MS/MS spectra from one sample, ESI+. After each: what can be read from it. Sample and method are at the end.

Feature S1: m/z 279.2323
79.055:682[C6H7+] 81.070:999[C6H9+ (loss of C12H22O2)] 91.054:338[C7H7+ (loss of C11H24O2)] 93.070:409[C7H9+ (loss of C11H22O2)] 94.073:157 95.087:934 100.075:215 105.044:205 117.070:167[C9H9+ (loss of C9H22O2)] 123.116:164[C9H15+ (loss of C9H16O2)] 125.096:157[C8H13O+ (loss of C10H18O)] 135.115:286[C10H15+ (loss of C8H16O2)] 151.112:225[C10H15O+ (loss of C8H16O)] 169.160:198[C11H21O+ (loss of C7H10O)]
The ion is C18H31O2+. Retention 4.1 min.

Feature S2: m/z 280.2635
79.054:517[C6H7+] 81.070:999[C6H9+ (loss of C12H25NO)] 82.072:63 83.086:113[C6H11+ (loss of C12H23NO)] 91.054:144[C7H7+ (loss of C11H27NO)] 93.070:250[C7H9+ (loss of C11H25NO)] 95.086:780[C7H11+ (loss of C11H23NO)] 105.069:119[C8H9+ (loss of C10H25NO)] 107.087:143[C8H11+ (loss of C10H23NO)] 109.102:89[C8H13+ (loss of C10H21NO)] 119.085:72[C9H11+ (loss of C9H23NO)] 121.100:84[C9H13+ (loss of C9H21NO)] 133.101:69[C10H13+ (loss of C8H21NO)] 263.237:95[C18H31O+ (loss of NH3)]
The ion is C18H34NO+. Retention 3.6 min.

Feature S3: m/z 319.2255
77.038:193[C6H5+] 79.053:389[C6H7+] 81.033:207[C5H5O+] 91.055:661[C7H7+] 95.086:414[C7H11+] 105.047:196 105.070:363[C8H9+] 109.063:190 117.071:278[C9H9+] 119.086:420[C9H11+] 121.068:295 143.085:238[C11H11+ (loss of C9H20O3)] 317.213:601 319.224:999[precursor]
The ion is C20H31O3+. Retention 3.8 min.

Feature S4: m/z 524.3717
86.097:688[C5H12N+] 87.100:43 98.984:94[H4O4P+] 104.107:383[C5H14NO+] 125.000:564[C2H6O4P+] 166.063:33 184.074:999[C5H15NO4P+] 185.077:68 524.371:144[precursor]
Level 3: LPC 18:0 | C26H54NO7P | [M+H]+. Retention 3.7 min.

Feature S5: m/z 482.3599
86.097:868[C5H12N+] 87.100:32 98.984:218[H4O4P+] 104.107:633[C5H14NO+] 105.109:37 125.000:999[C2H6O4P+] 166.062:37 181.027:46 184.074:634[C5H15NO4P+] 240.099:58 339.291:108 340.294:41 480.346:174 482.360:125[precursor]
Level 3: C24H52NO6P | [M+H]+ | LPC O-16:0 or isomer. (ether lysophosphatidylcholine). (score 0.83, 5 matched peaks). Retention 3.5 min.

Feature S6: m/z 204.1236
85.030:999[C4H5O2+ (loss of C5H13NO2)] 85.073:52 123.077:45 134.955:126 135.973:171 136.086:126 186.112:100[C9H16NO3+ (loss of H2O)] 204.123:134[precursor]
The ion is C9H18NO4+. Retention 5.1 min.

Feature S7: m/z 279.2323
79.054:431[C6H7+] 81.070:999[C6H9+ (loss of C12H22O2)] 82.073:68 83.085:87[C6H11+ (loss of C12H20O2)] 91.054:299[C7H7+ (loss of C11H24O2)] 93.070:264[C7H9+ (loss of C11H22O2)] 95.050:78[C6H7O+ (loss of C12H24O)] 95.086:705[C7H11+ (loss of C11H20O2)] 105.046:85 105.070:131[C8H9+ (loss of C10H22O2)] 107.086:79[C8H11+ (loss of C10H20O2)] 109.100:70[C8H13+ (loss of C10H18O2)] 121.101:77[C9H13+ (loss of C9H18O2)] 263.238:81
The ion is C18H31O2+. Retention 3.6 min.

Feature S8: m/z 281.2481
79.054:257[C6H7+] 81.070:999[C6H9+] 83.052:265 83.086:701[C6H11+ (loss of C12H22O2)] 91.054:626[C7H7+ (loss of C11H26O2)] 93.070:457[C7H9+ (loss of C11H24O2)] 95.087:714[C7H11+ (loss of C11H22O2)] 107.086:250[C8H11+ (loss of C10H22O2)] 109.102:346[C8H13+ (loss of C10H20O2)] 121.106:187 123.117:257[C9H15+ (loss of C9H18O2)] 133.101:187[C10H13+ (loss of C8H20O2)] 147.119:237 263.236:260[C18H31O+ (loss of H2O)]
The ion is C18H33O2+. Retention 4.2 min.

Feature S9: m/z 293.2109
79.054:687[C6H7+] 81.033:232[C5H5O+] 81.071:965[C6H9+] 91.054:999[C7H7+] 93.069:530[C7H9+] 95.050:354[C6H7O+ (loss of C12H22O2)] 95.085:306[C7H11+ (loss of C11H18O3)] 105.045:377 105.071:337[C8H9+ (loss of C10H20O3)] 107.085:335[C8H11+ (loss of C10H18O3)] 109.064:322[C7H9O+ (loss of C11H20O2)] 119.084:425 135.081:314[C9H11O+ (loss of C9H18O2)] 293.213:262[precursor]
The ion is C18H29O3+. Retention 3.6 min.

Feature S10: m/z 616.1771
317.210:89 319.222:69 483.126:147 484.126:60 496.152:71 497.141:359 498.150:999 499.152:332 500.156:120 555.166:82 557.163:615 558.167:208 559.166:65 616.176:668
No annotation. Retention 4.0 min.

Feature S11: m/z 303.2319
79.054:797[C6H7+] 81.071:451[C6H9+] 91.054:999[C7H7+] 93.071:426[C7H9+] 105.044:403 105.071:177[C8H9+ (loss of C12H22O2)] 117.070:390[C9H9+ (loss of C11H22O2)] 119.085:194[C9H11+ (loss of C11H20O2)] 123.055:275 129.069:379[C10H9+ (loss of C10H22O2)] 131.086:403[C10H11+ (loss of C10H20O2)] 145.099:205 155.085:256[C12H11+ (loss of C8H20O2)] 303.231:377[precursor]
The ion is C20H31O2+. Retention 3.7 min.

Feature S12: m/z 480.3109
81.071:40[C6H9+] 86.097:960[C5H12N+] 87.100:45 95.087:57[C7H11+] 98.985:244[H4O4P+] 104.107:562[C5H14NO+] 125.000:999[C2H6O4P+] 166.064:64 181.027:63[C5H10O5P+] 184.073:539[C5H15NO4P+] 185.078:50 240.101:82 339.289:216[C21H39O3+ (loss of C2H8NO4P)] 480.313:91[precursor]
The ion is C23H47NO7P+. Class: Glycerophospholipids. Retention 3.5 min.

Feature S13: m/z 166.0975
83.060:287[C4H7N2+ (loss of C4H5NO)] 84.044:61[C4H6NO+ (loss of C4H6N2)] 95.071:33 103.048:36 107.062:74[C6H7N2+ (loss of C2H5NO)] 108.081:33 120.080:41 123.083:32 124.087:999[C6H10N3+ (loss of C2H2O)] 125.091:49 137.106:60 148.089:49[C8H10N3+ (loss of H2O)] 148.101:57 166.099:134[precursor]
Likely formula C8H11N3O ([M+H]+, ion C8H12N3O+). Class: Organonitrogen compounds. Retention 5.8 min.
Structure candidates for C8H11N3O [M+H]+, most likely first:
N-(4,6-dimethylpyrimidin-2-yl)acetamide, CC(=O)Nc1nc(C)cc(C)n1 (5%)
N-(2,5-dimethylpyrimidin-4-yl)acetamide, CC(=O)Nc1nc(C)ncc1C (in silico) (5%)
none of these (90%)

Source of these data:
Organism: Mus musculus
Acquired on: maXis
Material: heart tissue
Health: uninfected control
Project: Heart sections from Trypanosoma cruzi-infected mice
